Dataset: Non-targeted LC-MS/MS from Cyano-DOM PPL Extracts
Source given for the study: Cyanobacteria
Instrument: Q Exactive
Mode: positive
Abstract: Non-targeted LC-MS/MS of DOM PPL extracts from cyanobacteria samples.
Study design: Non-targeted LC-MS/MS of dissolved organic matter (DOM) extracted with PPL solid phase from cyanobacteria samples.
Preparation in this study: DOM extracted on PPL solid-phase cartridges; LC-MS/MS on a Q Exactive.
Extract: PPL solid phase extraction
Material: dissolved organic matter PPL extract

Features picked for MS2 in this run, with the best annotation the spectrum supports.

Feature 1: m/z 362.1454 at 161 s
strong (>30%): 263.092 [C14H15O5+ (loss of CH9NO4)] 281.066 [C13H13O7+ (loss of C2H11NO2)] 281.102 [C14H17O6+ (loss of CH7NO3)] 291.087 [C15H15O6+ (loss of H9NO3)] 299.077 [C13H15O8+ (loss of C2H9NO)] 299.113 [C14H19O7+ (loss of CH5NO2)] 309.061 309.097 [C15H17O7+ (loss of 2 H2O + NH3)] 327.072 327.108 [C15H19O8+ (loss of H2O + NH3)] 345.082 345.119 [C15H21O9+ (loss of NH3)]
medium (5-30%): 235.061 [C12H11O5+] 235.096 [C13H15O4+]
Which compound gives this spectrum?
Likely formula C15H20O9 ([M+NH4]+, ion C15H24NO9+).

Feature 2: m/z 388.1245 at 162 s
strong (>30%): 289.071 [C15H13O6+ (loss of CH9NO4)] 307.082 [C15H15O7+ (loss of CH7NO3)] 325.093 [C15H17O8+ (loss of CH5NO2)] 335.077 [C16H15O8+ (loss of 2 H2O + NH3)] 335.114 353.087 [C16H17O9+ (loss of H2O + NH3)] 353.125 371.098 [C16H19O10+ (loss of NH3)]
medium (5-30%): 217.086 [C13H13O3+] 261.076 [C14H13O5+] 289.107 307.118 317.066 [C16H13O7+ (loss of H9NO3)] 317.103
Identity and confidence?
Likely formula C16H18O10 ([M+NH4]+, ion C16H22NO10+).

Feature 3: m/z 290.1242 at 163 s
strong (>30%): 209.081 [C11H13O4+ (loss of CH7NO3)] 227.092 [C11H15O5+ (loss of CH5NO2)] 237.076 [C12H13O5+ (loss of 2 H2O + NH3)] 255.087 [C12H15O6+ (loss of H2O + NH3)] 273.098 [C12H17O7+ (loss of NH3)]
medium (5-30%): 115.076 [C6H11O2+] 163.076 [C10H11O2+] 167.070 [C9H11O3+] 191.070 [C11H11O3+ (loss of CH9NO4)] 213.076 [C10H13O5+ (loss of C2H7NO2)] 219.065 [C12H11O4+ (loss of H9NO3)] 237.112 255.123 272.150
What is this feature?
Likely formula C12H16O7 ([M+NH4]+, ion C12H20NO7+).

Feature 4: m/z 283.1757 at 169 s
strong (>30%): 89.060 [C4H9O2+ from *CCOCCO] 133.086 [C6H13O3+ from *CCOCCOCCO]
medium (5-30%): 177.112 [C8H17O4+ from *CCOCCOCCOCCO] 283.175 [C12H27O7+ precursor]
Identity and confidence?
[M+H]+ of Hexaethylene glycol (C12H26O7); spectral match. OCCOCCOCCOCCOCCOCCO

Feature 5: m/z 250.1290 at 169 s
strong (>30%): 109.065 [C7H9O+] 169.086 [C9H13O3+ (loss of CH7NO3)]
medium (5-30%): 123.081 [C8H11O+] 127.075 [C7H11O2+] 137.096 [C9H13O+] 145.086 [C7H13O3+] 155.070 [C8H11O3+ (loss of C2H9NO3)] 171.065 [C8H11O4+ (loss of C2H9NO2)] 179.070 [C10H11O3+ (loss of H9NO3)] 187.097 [C9H15O4+ (loss of CH5NO2)] 215.092 [C10H15O5+ (loss of H2O + NH3)] 222.112 232.096 233.103 [C10H17O6+ (loss of NH3)]
Best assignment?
Likely formula C10H16O6 ([M+NH4]+, ion C10H20NO6+).

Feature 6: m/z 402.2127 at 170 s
strong (>30%): 202.107 [C9H16NO4+] 402.212 [C19H32NO8+ precursor]
medium (5-30%): 81.070 [C6H9+] 123.117 [C9H15+] 145.050 [C6H9O4+] 162.076 [C6H12NO4+] 349.092 367.103
weak (<5%): 321.098
Which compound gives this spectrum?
Likely formula C19H31NO8 ([M+H]+, ion C19H32NO8+). Likely class: Carboxylic acids and derivatives.
Candidates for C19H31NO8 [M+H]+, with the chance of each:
- CC1(C)CC(OC(=O)CCC(=O)O)CC(C)(C)N1CCOC(=O)CCC(=O)O (in silico) (22%)
- other (78%)

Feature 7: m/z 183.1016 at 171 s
strong (>30%): 95.086 [C7H11+ (loss of C3H4O3)] 123.080 [C8H11O+ (loss of C2H4O2)]
medium (5-30%): 119.086 [C9H11+ (loss of CH2O2 + H2O)] 137.096 [C9H13O+ (loss of CH2O2)] 165.091 [C10H13O2+ (loss of H2O)] 183.101 [C10H15O3+ precursor]
Best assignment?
Composition C10H15O3+; not identified further.

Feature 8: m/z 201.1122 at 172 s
strong (>30%): 95.086 [C7H11+] 123.081 [C8H11O+ (loss of C2H6O3)]
medium (5-30%): 103.039 [C4H7O3+ (loss of C6H10O)] 119.086 [C9H11+ (loss of CH6O4)] 137.096 [C9H13O+ (loss of CH2O2 + H2O)] 165.091 [C10H13O2+ (loss of 2 H2O)] 183.101 [C10H15O3+ (loss of H2O)]
weak (<5%): 99.081 [C6H11O+] 121.101 [C9H13+ (loss of CH4O4)]
Best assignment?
Composition C10H17O4+; not identified further.

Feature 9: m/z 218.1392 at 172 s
strong (>30%): 123.081 [C8H11O+ (loss of C2H9NO3)] 183.102 [C10H15O3+ (loss of H2O + NH3)]
medium (5-30%): 95.086 [C7H11+] 99.081 [C6H11O+] 103.039 [C4H7O3+] 113.060 [C6H9O2+] 119.086 [C9H11+ (loss of CH9NO4)] 127.075 [C7H11O2+ (loss of C3H9NO2)] 137.096 [C9H13O+ (loss of CH7NO3)] 141.054 [C7H9O3+ (loss of C3H11NO)] 155.070 [C8H11O3+ (loss of C2H9NO)] 165.091 [C10H13O2+ (loss of 2 H2O + NH3)] 201.076 201.112 [C10H17O4+ (loss of NH3)]
What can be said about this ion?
Composition C10H20NO4+; not identified further.

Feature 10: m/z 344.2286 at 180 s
strong (>30%): 89.060 [C4H9O2+ from *CCOCCO] 133.086 [C6H13O3+ from *CCOCCOCCO] 327.202 [C14H31O8+ (loss of NH3)]
medium (5-30%): 177.112 [C8H17O4+ from *CCOCCOCCOCCO]
Best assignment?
Best structure, with high confidence: heptaethylene glycol, OCCOCCOCCOCCOCCOCCOCCO (C14H30O8, [M+NH4]+). Likely class: Organooxygen compounds.
Candidates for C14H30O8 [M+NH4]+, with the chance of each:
- heptaethylene glycol, OCCOCCOCCOCCOCCOCCOCCO (96%)
- other (4%)

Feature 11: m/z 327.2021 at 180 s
strong (>30%): 89.060 [C4H9O2+] 133.086 [C6H13O3+]
medium (5-30%): 177.112 [C8H17O4+] 327.202 [C14H31O8+ precursor]
What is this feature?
Composition C14H31O8+; not identified further.

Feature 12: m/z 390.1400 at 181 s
strong (>30%): 130.159 291.087 [C15H15O6+ (loss of CH9NO4)] 309.097 [C15H17O7+ (loss of CH7NO3)] 337.092 [C16H17O8+ (loss of 2 H2O + NH3)] 355.103 [C16H19O9+ (loss of H2O + NH3)]
medium (5-30%): 263.092 [C14H15O5+] 281.102 [C14H17O6+] 291.123 319.081 [C16H15O7+ (loss of H9NO3)] 319.119 327.108 [C15H19O8+ (loss of CH5NO2)] 337.129 355.140 373.113 [C16H21O10+ (loss of NH3)]
What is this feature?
Composition C16H24NO10+; not identified further.
